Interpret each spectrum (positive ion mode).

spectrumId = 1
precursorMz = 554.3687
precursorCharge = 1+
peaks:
Mz = 72.0450 | intensity = 24 | label = C3H6NO+
Mz = 84.0449 | intensity = 5 | label = C4H6NO+
Mz = 96.0447 | intensity = 17 | label = C5H6NO+
Mz = 98.0603 | intensity = 5 | label = C5H8NO+
Mz = 126.0548 | intensity = 14 | label = C6H8NO2+
Mz = 144.0653 | intensity = 16 | label = C6H10NO3+
Mz = 162.0760 | intensity = 100 | label = C6H12NO4+
Mz = 163.0798 | intensity = 3
-> Composition C30H52NO8+; not identified further. Likely class: Steroids and steroid derivatives. Retention time: 4.2 min.

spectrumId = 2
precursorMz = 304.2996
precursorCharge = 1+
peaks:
Mz = 58.0659 | intensity = 6 | label = C3H8N+
Mz = 65.0085 | intensity = 6
Mz = 91.0546 | intensity = 35 | label = C7H7+
Mz = 107.0858 | intensity = 10 | label = C8H11+
Mz = 109.1018 | intensity = 10 | label = C8H13+
Mz = 110.1051 | intensity = 9
Mz = 121.1013 | intensity = 9 | label = C9H13+
Mz = 135.1169 | intensity = 9 | label = C10H15+
Mz = 180.0432 | intensity = 9
Mz = 180.1017 | intensity = 12
Mz = 212.2374 | intensity = 17 | label = C14H30N+ (C7H8 lost)
Mz = 291.2065 | intensity = 9
Mz = 304.3002 | intensity = 100 | label = precursor
-> Composition C21H38N+; not identified further. Likely class: Benzene and substituted derivatives. Retention time: 6.2 min.

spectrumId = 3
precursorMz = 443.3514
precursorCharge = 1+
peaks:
Mz = 69.0707 | intensity = 10 | label = C5H9+
Mz = 81.0704 | intensity = 17 | label = C6H9+
Mz = 95.0859 | intensity = 19 | label = C7H11+
Mz = 107.0857 | intensity = 15 | label = C8H11+
Mz = 109.1015 | intensity = 18 | label = C8H13+
Mz = 119.0859 | intensity = 13 | label = C9H11+
Mz = 123.1166 | intensity = 10 | label = C9H15+
Mz = 133.1011 | intensity = 10 | label = C10H13+
Mz = 135.1170 | intensity = 10 | label = C10H15+
Mz = 145.1010 | intensity = 20 | label = C11H13+
Mz = 147.1166 | intensity = 13 | label = C11H15+
Mz = 149.0960 | intensity = 20
Mz = 159.1164 | intensity = 22 | label = C12H15+
Mz = 161.1325 | intensity = 10 | label = C12H17+
Mz = 165.0904 | intensity = 26 | label = C10H13O2+
Mz = 173.1326 | intensity = 10 | label = C13H17+
Mz = 187.1484 | intensity = 9 | label = C14H19+
Mz = 213.1637 | intensity = 16 | label = C16H21+
Mz = 227.1804 | intensity = 12 | label = C17H23+
Mz = 255.2112 | intensity = 14 | label = C19H27+
Mz = 425.3414 | intensity = 100 | label = C29H45O2+ (H2O lost)
Mz = 443.3507 | intensity = 23 | label = precursor
-> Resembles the [M+H-H2O]+ spectrum of 7alpha-Hydroxycholesterol (CC(C)CCCC(C)C1CCC2C3C(O)C=C4CC(O)CCC4(C)C3CCC12C, m/z 385.3465); the precursor differs by +C2H2O2. 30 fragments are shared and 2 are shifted. Ion formula C29H47O3+. The scaffold is a hypothesis. Retention time: 6.4 min.

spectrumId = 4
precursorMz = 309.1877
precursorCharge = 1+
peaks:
Mz = 55.0550 | intensity = 7 | label = C4H7+
Mz = 67.0549 | intensity = 6 | label = C5H7+
Mz = 69.0706 | intensity = 9 | label = C5H9+
Mz = 79.0547 | intensity = 5 | label = C6H7+
Mz = 81.0704 | intensity = 16 | label = C6H9+
Mz = 83.0859 | intensity = 6 | label = C6H11+
Mz = 91.0547 | intensity = 4 | label = C7H7+
Mz = 93.0704 | intensity = 8 | label = C7H9+
Mz = 95.0857 | intensity = 10 | label = C7H11+
Mz = 111.0266 | intensity = 100 | label = C6H7S+
Mz = 121.1015 | intensity = 5 | label = C9H13+
Mz = 123.0804 | intensity = 7 | label = C8H11O+
Mz = 137.0422 | intensity = 9 | label = C8H9S+
Mz = 179.0895 | intensity = 6 | label = C11H15S+
Mz = 203.0889 | intensity = 12
Mz = 224.0571 | intensity = 6
Mz = 239.1094 | intensity = 36 | label = C13H19O2S+ (C5H10 lost)
Mz = 291.1776 | intensity = 18 | label = C18H27OS+ (H2O lost)
Mz = 309.1871 | intensity = 24 | label = precursor
-> Formula only (level 4): ion C18H29O2S+; adduct uncertain. Retention time: 6.3 min.

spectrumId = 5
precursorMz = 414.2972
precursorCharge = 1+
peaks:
Mz = 74.0933 | intensity = 5
Mz = 81.0704 | intensity = 6 | label = C6H9+
Mz = 83.0861 | intensity = 6 | label = C6H11+
Mz = 95.0862 | intensity = 11 | label = C7H11+
Mz = 107.0859 | intensity = 8 | label = C8H11+
Mz = 109.1015 | intensity = 12 | label = C8H13+
Mz = 119.0856 | intensity = 13 | label = C9H11+
Mz = 123.9706 | intensity = 5
Mz = 129.9522 | intensity = 6
Mz = 133.1010 | intensity = 7 | label = C10H13+
Mz = 135.1168 | intensity = 10 | label = C10H15+
Mz = 147.1167 | intensity = 8 | label = C11H15+
Mz = 149.1323 | intensity = 10 | label = C11H17+
Mz = 182.0956 | intensity = 5
Mz = 251.0676 | intensity = 6
Mz = 257.2254 | intensity = 7
Mz = 345.2386 | intensity = 10
Mz = 414.2990 | intensity = 100 | label = precursor
-> C24H41NNaO3+; most likely C24H41NO3 as [M+Na]+. No structure assigned. Likely class: Benzene and substituted derivatives. This ion alone may not settle the call. Retention time: 6.9 min.

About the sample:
Sample origin: Rattus norvegicus
Instrument: Q Exactive
Extract: methanol-water methanol-water (1:1)
Latitude and longitude as deposited: 42.06 N, 87.67 W
Strain: Sprague Dawley
Time: time point 2
Treatment: control diet
Material: feces
Method: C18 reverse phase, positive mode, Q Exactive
Project: ONR Primary - Stool and Plasma
Keywords: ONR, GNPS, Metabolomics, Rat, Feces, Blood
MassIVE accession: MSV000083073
